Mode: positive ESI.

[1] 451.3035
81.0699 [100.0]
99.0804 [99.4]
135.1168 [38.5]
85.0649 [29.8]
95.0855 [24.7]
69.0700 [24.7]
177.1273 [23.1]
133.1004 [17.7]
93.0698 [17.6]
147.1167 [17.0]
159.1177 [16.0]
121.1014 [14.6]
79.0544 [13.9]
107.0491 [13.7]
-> Ion formula C26H43O6+; adduct and structure open. Confidence 0.95. Retention time: 366 s.
Fragment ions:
  69.0700 C5H9+
  79.0544 C6H7+
  81.0699 C6H9+
  85.0649 C5H9O+
  93.0698 C7H9+
  95.0855 C7H11+
  99.0804 C6H11O+
  107.0491 C7H7O+
  121.1014 C9H13+
  133.1004 C10H13+
  135.1168 C10H15+
  147.1167 C11H15+
  159.1177 C12H15+
  177.1273 C12H17O+

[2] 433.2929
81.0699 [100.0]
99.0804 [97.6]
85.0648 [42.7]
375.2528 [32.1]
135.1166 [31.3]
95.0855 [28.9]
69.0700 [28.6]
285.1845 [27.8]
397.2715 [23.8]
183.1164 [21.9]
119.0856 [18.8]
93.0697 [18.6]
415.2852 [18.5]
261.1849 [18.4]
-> Ion formula C26H41O5+; adduct and structure open. Confidence 0.99. Retention time: 366 s.
Fragment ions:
  69.0700 C5H9+
  81.0699 C6H9+
  85.0648 C5H9O+
  93.0697 C7H9+
  95.0855 C7H11+
  99.0804 C6H11O+
  119.0856 C9H11+
  135.1166 C10H15+
  183.1164 C14H15+
  261.1849 C17H25O2+
  285.1845 C19H25O2+
  375.2528 C23H35O4+
  415.2852 C26H39O4+

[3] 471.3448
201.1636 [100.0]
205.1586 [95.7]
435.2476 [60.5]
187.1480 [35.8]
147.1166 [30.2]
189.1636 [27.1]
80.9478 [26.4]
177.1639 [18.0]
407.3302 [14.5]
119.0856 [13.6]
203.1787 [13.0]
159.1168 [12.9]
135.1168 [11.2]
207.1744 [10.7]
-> Ion formula C30H47O4+; adduct and structure open. Confidence 1.00. Retention time: 372 s.
Possible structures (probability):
  euscaphic acid, CC1CCC2(C(=O)O)CCC3(C)C(=CCC4C5(C)CC(O)C(O)C(C)(C)C5CCC43C)C2C1(C)O as [M+H-H2O]+ (0.30)
  Goreishic acid I, CC1=C2C3=CCC4C5(C)CC(O)C(O)C(C)(C)C5CCC4(C)C3(C)CCC2(C(=O)O)CCC1C as [M+H]+ (0.04)
  3-Oxopomolic acid, CC1CCC2(C(=O)O)CCC3(C)C(=CCC4C5(C)CCC(=O)C(C)(C)C5CCC43C)C2C1(C)O as [M+H]+ (0.03)
  none of these (0.63)
Fragment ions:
  119.0856 C9H11+
  135.1168 C10H15+
  147.1166 C11H15+
  159.1168 C12H15+
  177.1639 C13H21+
  187.1480 C14H19+
  189.1636 C14H21+
  201.1636 C15H21+
  203.1787 C15H23+
  205.1586 C14H21O+
  207.1744 C14H23O+
  407.3302 C29H43O+

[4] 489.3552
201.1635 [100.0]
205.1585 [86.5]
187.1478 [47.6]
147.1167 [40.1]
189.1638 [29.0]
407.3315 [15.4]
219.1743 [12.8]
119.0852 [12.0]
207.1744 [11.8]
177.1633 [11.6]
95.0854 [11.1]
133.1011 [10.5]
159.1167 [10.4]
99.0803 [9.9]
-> Formula C30H48O5, ion [M+H]+. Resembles euscaphic acid (CC1CCC2(C(=O)O)CCC3(C)C(=CCC4C5(C)CC(O)C(O)C(C)(C)C5CCC43C)C2C1(C)O) but not peak for peak; possibly an isomer. Ambiguous: arjunic acid (CC1(C)CCC2(C(=O)O)CCC3(C)C(=CCC4C5(C)CC(O)C(O)C(C)(C)C5CCC43C)C2C1O) fits too. Retention time: 372 s.
Fragment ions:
  119.0852 C9H11+
  133.1011 C10H13+
  147.1167 C11H15+
  159.1167 C12H15+
  177.1633 C13H21+
  187.1478 C14H19+
  189.1638 C14H21+
  201.1635 C15H21+
  205.1585 C14H21O+
  207.1744 C14H23O+
  219.1743 C15H23O+
  407.3315 C29H43O+

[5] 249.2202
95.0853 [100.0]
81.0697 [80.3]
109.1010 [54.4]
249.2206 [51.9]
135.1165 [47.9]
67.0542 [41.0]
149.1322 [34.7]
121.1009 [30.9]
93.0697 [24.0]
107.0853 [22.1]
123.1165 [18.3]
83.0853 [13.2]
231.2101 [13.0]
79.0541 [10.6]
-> Ion formula C17H29O+; adduct and structure open. Confidence 1.00. Retention time: 373 s.
Fragment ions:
  67.0542 C5H7+
  79.0541 C6H7+
  81.0697 C6H9+
  83.0853 C6H11+
  93.0697 C7H9+
  95.0853 C7H11+
  107.0853 C8H11+
  109.1010 C8H13+
  121.1009 C9H13+
  123.1165 C9H15+
  135.1165 C10H15+
  149.1322 C11H17+
  231.2101 C17H27+
  249.2206 precursor

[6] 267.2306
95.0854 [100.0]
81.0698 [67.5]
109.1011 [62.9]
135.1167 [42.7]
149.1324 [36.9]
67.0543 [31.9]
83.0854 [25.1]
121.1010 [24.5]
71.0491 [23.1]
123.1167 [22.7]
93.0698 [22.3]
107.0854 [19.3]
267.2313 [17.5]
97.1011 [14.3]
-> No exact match. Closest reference: FA 20:2 ([M+H]+ 309.2788), shifted by -42.0470 (-C3H6). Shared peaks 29, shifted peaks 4. Formula C17H30O2, [M+H]+. Suggests C3H6 fewer (shorter chain). The scaffold is a hypothesis. Retention time: 374 s.
Fragment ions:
  67.0543 C5H7+
  81.0698 C6H9+
  83.0854 C6H11+
  93.0698 C7H9+
  95.0854 C7H11+
  97.1011 C7H13+
  107.0854 C8H11+
  109.1011 C8H13+
  121.1010 C9H13+
  123.1167 C9H15+
  135.1167 C10H15+
  149.1324 C11H17+
  267.2313 precursor

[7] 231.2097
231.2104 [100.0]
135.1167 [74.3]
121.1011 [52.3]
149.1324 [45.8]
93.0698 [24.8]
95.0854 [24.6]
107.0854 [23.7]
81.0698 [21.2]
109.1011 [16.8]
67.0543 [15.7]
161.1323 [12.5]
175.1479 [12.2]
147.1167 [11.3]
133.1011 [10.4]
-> Ion formula C17H27+; adduct and structure open. Confidence 1.00. Retention time: 374 s.
Possible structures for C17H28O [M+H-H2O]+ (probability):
  OC1(C2CCC3CCCCC3C2)C2CCCCC21 (0.09)
  8-(cyclohepten-1-yl)spiro[4.5]decan-8-ol, OC1(C2=CCCCCC2)CCC2(CCCC2)CC1 (0.05)
  di(cycloocten-1-yl)methanol, OC(C1=CCCCCCC1)C1=CCCCCCC1 (0.04)
  none of these (0.82)
Fragment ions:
  67.0543 C5H7+
  81.0698 C6H9+
  93.0698 C7H9+
  95.0854 C7H11+
  107.0854 C8H11+
  109.1011 C8H13+
  121.1011 C9H13+
  133.1011 C10H13+
  135.1167 C10H15+
  147.1167 C11H15+
  149.1324 C11H17+
  161.1323 C12H17+
  175.1479 C13H19+
  231.2104 precursor

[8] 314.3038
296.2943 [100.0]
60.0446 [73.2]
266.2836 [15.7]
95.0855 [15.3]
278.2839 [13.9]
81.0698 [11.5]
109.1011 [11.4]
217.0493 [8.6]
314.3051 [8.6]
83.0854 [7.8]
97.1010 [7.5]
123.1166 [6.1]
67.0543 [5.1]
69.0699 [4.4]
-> C19H40NO2+; most likely C19H39NO2 as [M+H]+. No structure assigned. Confidence 0.84. Retention time: 377 s.
Fragment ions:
  60.0446 C2H6NO+
  67.0543 C5H7+
  69.0699 C5H9+
  81.0698 C6H9+
  83.0854 C6H11+
  95.0855 C7H11+
  97.1010 C7H13+
  109.1011 C8H13+
  123.1166 C9H15+
  266.2836 C18H36N+
  278.2839 C19H36N+
  296.2943 C19H38NO+
  314.3051 precursor

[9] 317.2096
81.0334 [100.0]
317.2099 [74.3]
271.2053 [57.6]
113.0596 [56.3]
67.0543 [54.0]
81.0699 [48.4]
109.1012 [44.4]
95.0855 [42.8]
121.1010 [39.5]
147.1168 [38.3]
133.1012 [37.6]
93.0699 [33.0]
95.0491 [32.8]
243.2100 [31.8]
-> Ion formula C20H29O3+; adduct and structure open. Confidence 1.00. Retention time: 380 s.
Fragment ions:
  67.0543 C5H7+
  81.0334 C5H5O+
  81.0699 C6H9+
  93.0699 C7H9+
  95.0491 C6H7O+
  95.0855 C7H11+
  109.1012 C8H13+
  113.0596 C6H9O2+
  121.1010 C9H13+
  133.1012 C10H13+
  147.1168 C11H15+
  243.2100 C18H27+
  271.2053 C19H27O+
  317.2099 precursor

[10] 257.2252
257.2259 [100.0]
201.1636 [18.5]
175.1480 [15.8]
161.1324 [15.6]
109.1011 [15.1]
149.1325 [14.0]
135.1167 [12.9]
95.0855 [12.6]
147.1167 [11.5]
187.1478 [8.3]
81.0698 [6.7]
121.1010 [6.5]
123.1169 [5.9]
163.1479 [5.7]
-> Ion formula C19H29+; adduct and structure open. Confidence 1.00. Retention time: 384 s.
Fragment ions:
  81.0698 C6H9+
  95.0855 C7H11+
  109.1011 C8H13+
  121.1010 C9H13+
  123.1169 C9H15+
  135.1167 C10H15+
  147.1167 C11H15+
  149.1325 C11H17+
  161.1324 C12H17+
  163.1479 C12H19+
  175.1480 C13H19+
  187.1478 C14H19+
  201.1636 C15H21+
  257.2259 precursor

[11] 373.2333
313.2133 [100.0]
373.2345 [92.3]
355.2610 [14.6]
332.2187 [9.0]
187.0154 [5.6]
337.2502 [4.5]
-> Ion formula C21H34NaO4+; adduct and structure open. Confidence 0.92. Retention time: 384 s.
Fragment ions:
  313.2133 C19H30NaO2+
  373.2345 precursor

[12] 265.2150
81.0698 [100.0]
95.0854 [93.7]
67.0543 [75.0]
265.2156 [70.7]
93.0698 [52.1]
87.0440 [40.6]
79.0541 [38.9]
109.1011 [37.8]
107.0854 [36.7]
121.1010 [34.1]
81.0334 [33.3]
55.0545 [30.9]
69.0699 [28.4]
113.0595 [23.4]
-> Ion formula C17H29O2+; adduct and structure open. Confidence 1.00. Retention time: 384 s.
Fragment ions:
  55.0545 C4H7+
  67.0543 C5H7+
  69.0699 C5H9+
  79.0541 C6H7+
  81.0334 C5H5O+
  81.0698 C6H9+
  87.0440 C4H7O2+
  93.0698 C7H9+
  95.0854 C7H11+
  107.0854 C8H11+
  109.1011 C8H13+
  113.0595 C6H9O2+
  121.1010 C9H13+
  265.2156 precursor

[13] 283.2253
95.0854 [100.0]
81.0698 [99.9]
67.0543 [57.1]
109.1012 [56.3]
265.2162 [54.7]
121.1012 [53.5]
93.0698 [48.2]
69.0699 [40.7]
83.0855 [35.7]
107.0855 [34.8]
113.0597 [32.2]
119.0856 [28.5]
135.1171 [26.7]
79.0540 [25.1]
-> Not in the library, but it fragments like FA 18:2 offset by +1.9793 = +O -CH2. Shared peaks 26, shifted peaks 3. That gives C17H30O3 ([M+H]+). Treat the relationship as a lead only. Retention time: 386 s.
Fragment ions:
  67.0543 C5H7+
  69.0699 C5H9+
  79.0540 C6H7+
  81.0698 C6H9+
  83.0855 C6H11+
  93.0698 C7H9+
  95.0854 C7H11+
  107.0855 C8H11+
  109.1012 C8H13+
  113.0597 C6H9O2+
  119.0856 C9H11+
  121.1012 C9H13+
  135.1171 C10H15+

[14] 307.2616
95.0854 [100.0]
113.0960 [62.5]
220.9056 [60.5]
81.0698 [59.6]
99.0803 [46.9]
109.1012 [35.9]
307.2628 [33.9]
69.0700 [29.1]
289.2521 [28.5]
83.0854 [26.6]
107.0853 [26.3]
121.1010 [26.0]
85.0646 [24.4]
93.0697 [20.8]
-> Ion formula C20H35O2+; adduct and structure open. Confidence 1.00. Retention time: 386 s.
Fragment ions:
  69.0700 C5H9+
  81.0698 C6H9+
  83.0854 C6H11+
  85.0646 C5H9O+
  93.0697 C7H9+
  95.0854 C7H11+
  99.0803 C6H11O+
  107.0853 C8H11+
  109.1012 C8H13+
  113.0960 C7H13O+
  121.1010 C9H13+
  289.2521 C20H33O+
  307.2628 precursor

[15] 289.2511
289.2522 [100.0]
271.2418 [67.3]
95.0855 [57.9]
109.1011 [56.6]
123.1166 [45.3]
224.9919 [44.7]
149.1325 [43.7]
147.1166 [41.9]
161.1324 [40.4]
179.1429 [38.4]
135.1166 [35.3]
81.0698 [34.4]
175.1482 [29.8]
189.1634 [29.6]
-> Ion formula C20H33O+; adduct and structure open. Confidence 1.00. Retention time: 388 s.
Fragment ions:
  81.0698 C6H9+
  95.0855 C7H11+
  109.1011 C8H13+
  123.1166 C9H15+
  135.1166 C10H15+
  147.1166 C11H15+
  149.1325 C11H17+
  161.1324 C12H17+
  175.1482 C13H19+
  179.1429 C12H19O+
  189.1634 C14H21+
  271.2418 C20H31+
  289.2522 precursor

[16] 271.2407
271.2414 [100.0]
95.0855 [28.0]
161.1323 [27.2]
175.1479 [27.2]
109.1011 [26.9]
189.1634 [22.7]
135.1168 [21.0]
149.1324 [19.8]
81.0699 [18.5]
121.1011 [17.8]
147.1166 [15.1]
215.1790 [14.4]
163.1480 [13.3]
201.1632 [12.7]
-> Ion formula C20H31+; adduct and structure open. Confidence 1.00. Retention time: 389 s.
Fragment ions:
  81.0699 C6H9+
  95.0855 C7H11+
  109.1011 C8H13+
  121.1011 C9H13+
  135.1168 C10H15+
  147.1166 C11H15+
  149.1324 C11H17+
  161.1323 C12H17+
  163.1480 C12H19+
  175.1479 C13H19+
  189.1634 C14H21+
  201.1632 C15H21+
  215.1790 C16H23+
  271.2414 precursor

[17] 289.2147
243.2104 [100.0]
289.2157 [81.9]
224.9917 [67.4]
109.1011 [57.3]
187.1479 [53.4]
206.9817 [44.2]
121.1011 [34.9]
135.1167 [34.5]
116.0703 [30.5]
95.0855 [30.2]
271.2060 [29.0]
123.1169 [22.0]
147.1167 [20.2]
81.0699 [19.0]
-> Ion formula C19H29O2+; adduct and structure open. Confidence 1.00. Retention time: 391 s.
Fragment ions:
  81.0699 C6H9+
  95.0855 C7H11+
  109.1011 C8H13+
  121.1011 C9H13+
  123.1169 C9H15+
  135.1167 C10H15+
  147.1167 C11H15+
  187.1479 C14H19+
  243.2104 C18H27+
  271.2060 C19H27O+
  289.2157 precursor

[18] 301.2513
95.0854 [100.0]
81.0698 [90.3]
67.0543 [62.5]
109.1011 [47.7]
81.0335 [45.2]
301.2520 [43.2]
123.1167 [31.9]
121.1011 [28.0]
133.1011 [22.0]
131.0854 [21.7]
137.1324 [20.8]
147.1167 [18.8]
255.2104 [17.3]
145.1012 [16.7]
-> Ion formula C21H33O+; adduct and structure open. Confidence 0.99. Retention time: 393 s.
Fragment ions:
  67.0543 C5H7+
  81.0335 C5H5O+
  81.0698 C6H9+
  95.0854 C7H11+
  109.1011 C8H13+
  121.1011 C9H13+
  123.1167 C9H15+
  131.0854 C10H11+
  133.1011 C10H13+
  137.1324 C10H17+
  145.1012 C11H13+
  147.1167 C11H15+
  255.2104 C19H27+
  301.2520 precursor

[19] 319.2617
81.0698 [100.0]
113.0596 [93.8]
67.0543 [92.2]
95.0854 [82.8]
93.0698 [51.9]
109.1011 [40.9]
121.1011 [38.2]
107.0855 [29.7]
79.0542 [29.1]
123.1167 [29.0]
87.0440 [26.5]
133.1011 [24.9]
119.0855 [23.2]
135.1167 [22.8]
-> Ion formula C21H35O2+; adduct and structure open. Confidence 1.00. Retention time: 393 s.
Fragment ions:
  67.0543 C5H7+
  79.0542 C6H7+
  81.0698 C6H9+
  87.0440 C4H7O2+
  93.0698 C7H9+
  95.0854 C7H11+
  107.0855 C8H11+
  109.1011 C8H13+
  113.0596 C6H9O2+
  119.0855 C9H11+
  121.1011 C9H13+
  123.1167 C9H15+
  133.1011 C10H13+
  135.1167 C10H15+

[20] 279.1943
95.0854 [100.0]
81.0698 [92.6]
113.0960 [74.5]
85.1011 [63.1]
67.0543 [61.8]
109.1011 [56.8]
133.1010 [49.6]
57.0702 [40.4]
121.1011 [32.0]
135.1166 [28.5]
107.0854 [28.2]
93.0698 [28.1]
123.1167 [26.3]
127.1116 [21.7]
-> Ion formula C17H27O3+; adduct and structure open. Confidence 0.98. Retention time: 394 s.
Fragment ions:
  57.0702 C4H9+
  67.0543 C5H7+
  81.0698 C6H9+
  85.1011 C6H13+
  93.0698 C7H9+
  95.0854 C7H11+
  107.0854 C8H11+
  109.1011 C8H13+
  113.0960 C7H13O+
  121.1011 C9H13+
  123.1167 C9H15+
  127.1116 C8H15O+
  133.1010 C10H13+
  135.1166 C10H15+

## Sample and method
Sample origin: Mandrillus sphinx
Instrument: Q Exactive
This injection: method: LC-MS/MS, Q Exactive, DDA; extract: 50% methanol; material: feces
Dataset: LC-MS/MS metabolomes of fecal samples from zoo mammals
